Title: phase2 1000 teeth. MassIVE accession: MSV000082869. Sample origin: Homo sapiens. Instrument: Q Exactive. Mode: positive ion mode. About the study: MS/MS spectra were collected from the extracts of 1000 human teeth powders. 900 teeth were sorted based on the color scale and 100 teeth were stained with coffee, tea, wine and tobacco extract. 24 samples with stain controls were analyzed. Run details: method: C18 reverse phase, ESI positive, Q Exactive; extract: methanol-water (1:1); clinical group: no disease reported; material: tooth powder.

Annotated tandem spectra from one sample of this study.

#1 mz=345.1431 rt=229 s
* 345.1435 -> 100 C14H27NaO6P+ (precursor)
* 327.1965 -> 2
* 283.1321 -> 7
* 265.1761 -> 4 C14H26NaO3+ (HPO3 lost)
* 237.1275 -> 4
* 226.2166 -> 10
* 211.1475 -> 3
* 209.1325 -> 2
* 171.1016 -> 11 C9H15O3+
* 153.0548 -> 2 C8H9O3+
* 151.0754 -> 2 C9H11O2+
* 147.0803 -> 23 C10H11O+
* 135.0439 -> 2 C8H7O2+
* 133.1010 -> 2 C10H13+
* 127.0751 -> 7 C7H11O2+
* 120.9660 -> 23
* 113.0596 -> 27 C6H9O2+
* 99.0804 -> 4 C6H11O+
Interpretation: Ion C14H27NaO6P+, likely [M+Na]+ of C14H27O6P; structure open. Likely class: Organic phosphoric acids and derivatives. Another ion of the same compound would help confirm this.

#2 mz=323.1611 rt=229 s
* 323.1609 -> 2 C14H28O6P+ (precursor)
* 98.9841 -> 100 H4O4P+
* 97.1012 -> 22 C7H13+
* 87.0441 -> 14 C4H7O2+
* 83.0856 -> 73 C6H11+
* 81.0700 -> 5 C6H9+
Interpretation: Ion C14H28O6P+, likely [M+H]+ of C14H27O6P; structure open. Likely class: Organic phosphoric acids and derivatives.
Candidates for C14H27O6P [M+H]+, with the chance of each: 10-Methacryloyloxydecyl dihydrogen phosphate, C=C(C)C(=O)OCCCCCCCCCCOP(=O)(O)O: 0.46; 10-phosphonooxydecyl but-2-enoate, CC=CC(=O)OCCCCCCCCCCOP(=O)(O)O: 0.10; 2-phosphonooxydecyl 2-methylprop-2-enoate, C=C(C)C(=O)OCC(CCCCCCCC)OP(=O)(O)O: 0.03; something else: 0.41

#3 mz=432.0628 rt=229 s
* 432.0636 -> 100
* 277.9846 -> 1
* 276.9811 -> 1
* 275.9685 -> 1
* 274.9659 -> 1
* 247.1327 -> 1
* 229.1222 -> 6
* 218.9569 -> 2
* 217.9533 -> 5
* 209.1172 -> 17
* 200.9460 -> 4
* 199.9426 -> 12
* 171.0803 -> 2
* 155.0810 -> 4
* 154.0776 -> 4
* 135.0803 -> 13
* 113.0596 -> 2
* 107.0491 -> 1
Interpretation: No annotation.

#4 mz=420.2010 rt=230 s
* 420.1989 -> 4 C22H30NO7+ (precursor)
* 235.0964 -> 100 C13H15O4+
* 218.1176 -> 47 C13H16NO2+
* 209.1177 -> 5 C12H17O3+
* 203.1073 -> 3
* 203.0621 -> 18
* 201.1123 -> 3
* 200.1066 -> 5 C13H14NO+
* 191.1066 -> 9 C12H15O2+
* 185.0809 -> 6 C9H13O4+
* 176.1070 -> 12 C11H14NO+
* 173.0960 -> 23 C12H13O+
* 172.1120 -> 3
* 155.1066 -> 12 C9H15O2+
* 145.1008 -> 3
* 135.0804 -> 82 C9H11O+
* 113.0597 -> 29 C6H9O2+
* 107.0491 -> 3
Interpretation: Composition C22H30NO7+; not identified further. Likely class: Benzene and substituted derivatives.

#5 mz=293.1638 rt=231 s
* 293.1635 -> 18 C19H21N2O+ (precursor)
* 277.2022 -> 3
* 275.2006 -> 2
* 275.1553 -> 2
* 237.1597 -> 15
* 181.0966 -> 32
* 174.0913 -> 4
* 165.0783 -> 7
* 162.0913 -> 87 C10H12NO+
* 144.0807 -> 29 C10H10N+
* 134.0963 -> 12 C9H12N+
* 132.0807 -> 100 C9H10N+
* 120.0807 -> 5 C8H10N+
* 117.0571 -> 5
* 114.0630 -> 3
* 113.0596 -> 5
* 107.0490 -> 7 C7H7O+
* 91.0542 -> 10 C7H7+
Interpretation: Composition C19H21N2O+; not identified further.

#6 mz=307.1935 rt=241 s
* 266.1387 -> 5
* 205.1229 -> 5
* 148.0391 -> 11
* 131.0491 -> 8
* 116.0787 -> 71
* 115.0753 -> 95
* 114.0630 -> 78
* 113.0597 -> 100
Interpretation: Not annotated.

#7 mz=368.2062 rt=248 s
* 368.2067 -> 80 C19H30NO6+ (precursor)
* 322.2005 -> 2
* 264.1591 -> 39 C15H22NO3+
* 252.1593 -> 6 C14H22NO3+
* 250.1071 -> 100 C13H16NO4+
* 204.1018 -> 11 C12H14NO2+
* 178.0861 -> 2
* 164.0705 -> 5 C9H10NO2+
* 147.0804 -> 3
* 134.0599 -> 92 C8H8NO+
* 117.0545 -> 7 C5H9O3+
* 99.0440 -> 48 C5H7O2+
Interpretation: Ion C19H30NO6+, likely [M+H]+ of C19H29NO6; structure open. Likely class: Benzene and substituted derivatives.

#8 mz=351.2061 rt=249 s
* 351.2074 -> 36 C22H27N2O2+ (precursor)
* 232.1331 -> 11 C14H18NO2+
* 203.0622 -> 2
* 190.1222 -> 3
* 176.1071 -> 4
* 164.1070 -> 3
* 162.0913 -> 97 C10H12NO+
* 158.0965 -> 4 C11H12N+
* 146.0964 -> 6 C10H12N+
* 144.0807 -> 30 C10H10N+
* 134.0963 -> 12 C9H12N+
* 132.0807 -> 100 C9H10N+
* 117.0573 -> 3
Interpretation: Ion C22H27N2O2+, likely [M+H]+ of C22H26N2O2; structure open. Likely class: Indoles and derivatives.
Candidates for C22H26N2O2 [M+H]+, with the chance of each: 2,4-bis(1-methyl-2,3-dihydroindol-5-yl)cyclobutane-1,3-diol, CN1CCc2cc(C3C(O)C(c4ccc5c(c4)CCN5C)C3O)ccc21: 0.10; something else: 0.90

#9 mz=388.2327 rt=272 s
* 353.1981 -> 14
* 285.1695 -> 7 C15H25O5+
* 276.1228 -> 15
* 230.1178 -> 5
* 219.1021 -> 17
* 203.1068 -> 5 C13H15O2+
* 199.0964 -> 60 C10H15O4+
* 181.0863 -> 6 C10H13O3+
* 171.1018 -> 19 C9H15O3+
* 155.1068 -> 100 C9H15O2+
* 143.0703 -> 7 C7H11O3+
* 141.0911 -> 7 C8H13O2+
* 135.0803 -> 18 C9H11O+
* 127.0755 -> 60 C7H11O2+
* 113.0597 -> 18 C6H9O2+
* 109.0649 -> 25 C7H9O+
* 87.0439 -> 8 C4H7O2+
* 81.0703 -> 11 C6H9+
Interpretation: Ion C19H34NO7+, likely [M+NH4]+ of C19H30O7; structure open. Likely class: Carboxylic acids and derivatives.

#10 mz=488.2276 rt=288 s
* 235.0965 -> 100 C13H15O4+
* 173.0961 -> 22 C12H13O+
* 145.1011 -> 3
* 145.0647 -> 3
* 143.0703 -> 18 C7H11O3+
* 113.0597 -> 39 C6H9O2+
Interpretation: Ion C26H34NO8+, likely [M+NH4]+ of C26H30O8; structure open. Likely class: Benzene and substituted derivatives.
Candidates for C26H30O8 [M+NH4]+, with the chance of each: C=C(C)C(=O)OCC(O)COc1ccc(C(C)(C)c2ccc(OCC3COC(=O)O3)cc2)cc1 (in silico): 0.22; something else: 0.78

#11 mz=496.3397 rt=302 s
* 306.1562 -> 3
* 260.1360 -> 2
* 191.1063 -> 2
* 184.0732 -> 5 C5H15NO4P+
* 174.0993 -> 24
* 173.0960 -> 34 C12H13O+
* 145.0646 -> 2
* 144.0735 -> 33
* 143.0702 -> 100 C7H11O3+
* 135.0803 -> 3
* 104.1069 -> 4 C5H14NO+
* 87.0441 -> 5 C4H7O2+
Interpretation: Composition C24H51NO7P+; not identified further. Likely class: Glycerophospholipids.

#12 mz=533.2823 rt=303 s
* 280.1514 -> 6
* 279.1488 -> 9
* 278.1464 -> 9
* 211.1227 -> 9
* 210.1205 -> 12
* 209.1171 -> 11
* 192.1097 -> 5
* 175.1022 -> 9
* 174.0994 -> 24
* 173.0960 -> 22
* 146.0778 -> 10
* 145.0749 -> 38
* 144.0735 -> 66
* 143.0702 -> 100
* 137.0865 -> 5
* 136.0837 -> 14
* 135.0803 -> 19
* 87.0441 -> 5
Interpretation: No confident match or formula.

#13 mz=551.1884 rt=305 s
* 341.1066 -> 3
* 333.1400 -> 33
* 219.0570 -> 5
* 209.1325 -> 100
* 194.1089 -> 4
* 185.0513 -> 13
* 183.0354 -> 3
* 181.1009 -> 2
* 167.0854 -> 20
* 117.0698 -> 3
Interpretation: Not annotated.

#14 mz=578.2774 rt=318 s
* 543.2403 -> 3
* 325.1465 -> 3
* 323.2574 -> 2
* 277.1429 -> 27 C16H21O4+
* 209.1171 -> 13 C12H17O3+
* 191.1063 -> 5 C12H15O2+
* 191.0735 -> 13 C8H15O3S+
* 173.0960 -> 27 C12H13O+
* 143.0702 -> 100 C7H11O3+
* 135.0803 -> 11 C9H11O+
* 113.0596 -> 3
* 89.0419 -> 45 C4H9S+
* 87.0440 -> 2
Interpretation: Ion C30H44NO8S+, likely [M+NH4]+ of C30H40O8S; structure open. Likely class: Benzene and substituted derivatives.
Candidates for C30H40O8S [M+NH4]+, with the chance of each: C=C(C)C(=O)OCC(O)COc1ccc(C(C)(C)c2ccc(OCC(O)COC(=O)C(C)(C)SC)cc2)cc1 (in silico): 0.12; something else: 0.88

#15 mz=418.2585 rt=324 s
* 418.2571 -> 34 C24H36NO5+ (precursor)
* 300.1590 -> 13 C18H22NO3+
* 250.1438 -> 100 C14H20NO3+
* 238.1439 -> 8 C13H20NO3+
* 216.1386 -> 11 C14H18NO+
* 150.0552 -> 9 C8H8NO2+
* 134.0602 -> 6 C8H8NO+
* 121.1011 -> 5 C9H13+
* 120.0445 -> 16 C7H6NO+
* 107.0857 -> 2
Interpretation: Ion C24H36NO5+, likely [M+H]+ of C24H35NO5; structure open.

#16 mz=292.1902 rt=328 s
* 292.1909 -> 100 C17H26NO3+ (precursor)
* 251.1835 -> 2
* 180.0655 -> 41 C9H10NO3+
* 162.0552 -> 4 C9H8NO2+
* 136.0758 -> 33 C8H10NO+
* 113.0595 -> 1
* 108.0809 -> 1
* 95.0491 -> 3 C6H7O+
* 93.0573 -> 1
Interpretation: Ion C17H26NO3+, likely [M+H]+ of C17H25NO3; structure open. Likely class: Benzene and substituted derivatives.
Candidates for C17H25NO3 [M+H]+, with the chance of each: octyl 4-acetamidobenzoate, CCCCCCCCOC(=O)c1ccc(NC(C)=O)cc1 (in silico): 0.14; CCCCCCCCOC(=O)c1ccc(N(C)C=O)cc1 (in silico): 0.05; something else: 0.81

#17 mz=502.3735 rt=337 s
* 485.3471 -> 20 C27H49O7+ (NH3 lost)
* 359.2067 -> 34 C18H31O7+
* 291.2315 -> 30
* 247.2055 -> 18 C17H27O+
* 209.1174 -> 12 C12H17O3+
* 179.1066 -> 17 C11H15O2+
* 177.1122 -> 12
* 165.0911 -> 33 C10H13O2+
* 147.0803 -> 9 C10H11O+
* 145.0859 -> 17 C7H13O3+
* 135.0803 -> 8 C9H11O+
* 133.0859 -> 50
* 127.0754 -> 11 C7H11O2+
* 121.0648 -> 40 C8H9O+
* 113.0597 -> 100 C6H9O2+
* 89.0598 -> 72
* 85.1013 -> 14 C6H13+
* 83.0493 -> 9 C5H7O+
Interpretation: Composition C27H52NO7+; not identified further. Likely class: Benzene and substituted derivatives.

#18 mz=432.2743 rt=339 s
* 432.2740 -> 46 C25H38NO5+ (precursor)
* 314.1741 -> 14 C19H24NO3+
* 268.1689 -> 2
* 264.1588 -> 100 C15H22NO3+
* 252.1590 -> 44 C14H22NO3+
* 164.0703 -> 12 C9H10NO2+
* 153.1271 -> 6 C10H17O+
* 152.0704 -> 10 C8H10NO2+
* 137.0468 -> 5
* 135.1165 -> 6 C10H15+
* 134.0598 -> 90 C8H8NO+
* 109.1010 -> 7 C8H13+
* 107.0853 -> 4 C8H11+
* 97.0647 -> 6 C6H9O+
* 95.0854 -> 4 C7H11+
* 93.0698 -> 2
Interpretation: Composition C25H38NO5+; not identified further.

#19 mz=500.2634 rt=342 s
* 277.1425 -> 5 C16H21O4+
* 247.1331 -> 5 C15H19O3+
* 205.1226 -> 2
* 191.1063 -> 6 C12H15O2+
* 179.1066 -> 2
* 165.0910 -> 59 C10H13O2+
* 161.0960 -> 2
* 155.1064 -> 3
* 143.1066 -> 3
* 143.0703 -> 24 C7H11O3+
* 137.0597 -> 9 C8H9O2+
* 135.0806 -> 3
* 129.0545 -> 3
* 127.0753 -> 12 C7H11O2+
* 113.0596 -> 100 C6H9O2+
* 99.0440 -> 3
* 97.1011 -> 2
* 83.0494 -> 2
Interpretation: Ion C28H38NO7+, likely [M+NH4]+ of C28H34O7; structure open. Likely class: Benzene and substituted derivatives.
Candidates for C28H34O7 [M+NH4]+, with the chance of each: C=C(C)C(=O)OCCOc1ccc(C(C)(C)c2ccc(OCC(O)COC(=O)C(=C)C)cc2)cc1: 0.14; C=C(C)C(=O)OCCOc1ccc(C(C)(C)c2ccc(OCCOC(=O)C(=C)COC)cc2)cc1 (in silico): 0.06; something else: 0.80

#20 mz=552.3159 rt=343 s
* 452.2278 -> 100 C23H34NO8+
* 434.2174 -> 18 C23H32NO7+
* 334.2012 -> 4 C19H28NO4+
* 218.1173 -> 2
* 216.1022 -> 3
* 127.0753 -> 11 C7H11O2+
* 113.0597 -> 76 C6H9O2+
Interpretation: Composition C29H46NO9+; not identified further.

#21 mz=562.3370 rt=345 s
* 562.3372 -> 55 C31H48NO8+ (precursor)
* 462.2483 -> 59 C25H36NO7+
* 444.2378 -> 56 C25H34NO6+
* 311.1845 -> 4 C17H27O5+
* 276.1226 -> 8 C15H18NO4+
* 267.1587 -> 6 C15H23O4+
* 264.1591 -> 100 C15H22NO3+
* 221.1536 -> 15 C14H21O2+
* 209.1534 -> 6 C13H21O2+
* 169.1222 -> 3
* 164.0705 -> 16 C9H10NO2+
* 151.1116 -> 22 C10H15O+
* 143.0702 -> 6 C7H11O3+
* 123.1167 -> 53 C9H15+
* 109.1011 -> 4 C8H13+
* 109.0647 -> 3
* 99.0440 -> 17 C5H7O2+
* 81.0699 -> 5 C6H9+
Interpretation: Composition C31H48NO8+; not identified further.

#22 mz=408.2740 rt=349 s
* 408.2744 -> 20 C23H38NO5+ (precursor)
* 346.2381 -> 3
* 296.1486 -> 15 C15H22NO5+
* 278.1383 -> 29 C15H20NO4+
* 241.2162 -> 14 C15H29O2+
* 234.1122 -> 3
* 217.1225 -> 15 C14H17O2+
* 163.0965 -> 3
* 147.0802 -> 8 C10H11O+
* 145.0859 -> 23 C7H13O3+
* 101.0597 -> 100 C5H9O2+
* 89.0598 -> 3
* 83.0856 -> 2
Interpretation: Composition C23H38NO5+; not identified further.

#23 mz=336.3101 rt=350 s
* 319.2877 -> 16
* 302.1954 -> 5
* 301.2897 -> 5
* 283.2632 -> 6 C18H35O2+ (2 H2O + NH3 lost)
* 202.1067 -> 7
* 193.1381 -> 11
* 151.0965 -> 82 C6H15O4+
* 135.1166 -> 4
* 133.0858 -> 29
* 123.1164 -> 19 C9H15+
* 109.1010 -> 11 C8H13+
* 102.0914 -> 26
* 97.1012 -> 10 C7H13+
* 95.0854 -> 19 C7H11+
* 89.0597 -> 100
* 85.1012 -> 16 C6H13+
* 83.0856 -> 5 C6H11+
* 81.0700 -> 23 C6H9+
Interpretation: Composition C18H42NO4+; not identified further. Likely class: Organooxygen compounds.

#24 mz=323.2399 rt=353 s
* 323.2404 -> 100 C20H35OS+ (precursor)
* 175.1480 -> 14 C13H19+
* 153.0732 -> 19 C9H13S+
* 149.1325 -> 23 C11H17+
* 137.1326 -> 13 C10H17+
* 135.1168 -> 42 C10H15+
* 133.1012 -> 14 C10H13+
* 131.0522 -> 15 C6H11OS+
* 123.1168 -> 26 C9H15+
* 121.1011 -> 27 C9H13+
* 119.0856 -> 13 C9H11+
* 111.0263 -> 40 C6H7S+
* 109.1011 -> 30 C8H13+
* 107.0856 -> 31 C8H11+
* 95.0855 -> 45 C7H11+
* 93.0699 -> 29 C7H9+
* 83.0857 -> 19 C6H11+
* 81.0701 -> 40 C6H9+
Interpretation: Level 4: C20H34OS | [M+H]+.

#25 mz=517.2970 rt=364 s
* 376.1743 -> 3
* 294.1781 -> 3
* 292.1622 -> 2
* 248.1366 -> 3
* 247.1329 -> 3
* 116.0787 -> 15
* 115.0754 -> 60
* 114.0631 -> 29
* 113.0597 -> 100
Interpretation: No confident match or formula.

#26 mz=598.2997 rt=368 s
* 345.1700 -> 5 C20H25O5+
* 314.1743 -> 4 C19H24NO3+
* 277.1429 -> 4 C16H21O4+
* 259.1327 -> 10 C16H19O3+
* 247.1329 -> 3
* 211.0964 -> 17 C11H15O4+
* 197.1174 -> 3
* 179.1066 -> 3
* 173.0961 -> 18 C12H13O+
* 155.1066 -> 3
* 145.0646 -> 3
* 143.0703 -> 48 C7H11O3+
* 113.0597 -> 100 C6H9O2+
* 87.0441 -> 3
Interpretation: Ion C33H44NO9+, likely [M+NH4]+ of C33H40O9; structure open. Likely class: Benzene and substituted derivatives.
Candidates for C33H40O9 [M+NH4]+, with the chance of each: C=C(C)C(=O)OCC(O)COc1ccc(C(C)(C)c2ccc(OCC(COC(=O)C(=C)C)OC(=O)C(=C)C)cc2)cc1: 0.47; C=C(C)OC(=O)CC(O)COc1ccc(C(C)(C)c2ccc(OCC(COC(=O)C(=C)C)OC(=O)C(=C)C)cc2)cc1: 0.06; something else: 0.47

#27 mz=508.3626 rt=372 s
* 447.3475 -> 2
* 390.2637 -> 53 C23H36NO4+
* 290.2110 -> 11 C18H28NO2+
* 234.1125 -> 6 C13H16NO3+
* 216.1019 -> 12 C13H14NO2+
* 152.0706 -> 54 C8H10NO2+
* 134.0600 -> 14 C8H8NO+
* 101.0597 -> 100 C5H9O2+
* 97.1012 -> 4 C7H13+
* 83.0856 -> 9 C6H11+
Interpretation: Composition C29H50NO6+; not identified further.

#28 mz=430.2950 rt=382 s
* 430.2969 -> 83 C26H40NO4+ (precursor)
* 300.1573 -> 15
* 262.1800 -> 100 C16H24NO2+
* 250.1801 -> 26 C15H24NO2+
* 219.1744 -> 26 C15H23O+
* 216.1231 -> 45 C10H18NO4+
* 212.1073 -> 5 C14H14NO+
* 159.0653 -> 11 C7H11O4+
* 150.0549 -> 23 C8H8NO2+
* 148.0837 -> 4
* 138.0549 -> 46 C7H8NO2+
* 135.1171 -> 4 C10H15+
* 123.1166 -> 12 C9H15+
* 115.0392 -> 4 C5H7O3+
* 113.0597 -> 24 C6H9O2+
* 109.1013 -> 9 C8H13+
* 107.0855 -> 4 C8H11+
* 81.0701 -> 9 C6H9+
Interpretation: Composition C26H40NO4+; not identified further.

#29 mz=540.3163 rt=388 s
* 437.2532 -> 58 C24H37O7+
* 311.2937 -> 3
* 256.2635 -> 4
* 253.1432 -> 100 C14H21O4+
* 169.1223 -> 10 C10H17O2+
* 167.1066 -> 2
* 113.0596 -> 3
* 99.0805 -> 3
* 83.0856 -> 5 C6H11+
* 81.0700 -> 21 C6H9+
* 79.0543 -> 2
Interpretation: Ion C28H46NO9+, likely [M+NH4]+ of C28H42O9; structure open. Likely class: Carboxylic acids and derivatives.
Candidates for C28H42O9 [M+NH4]+, with the chance of each: C=C(C)C(=O)OCC(CC)(COCC(CC)(COC(=O)C(=C)C)COC(=O)C(=C)C)COC(=O)C(=C)C: 0.43; something else: 0.57
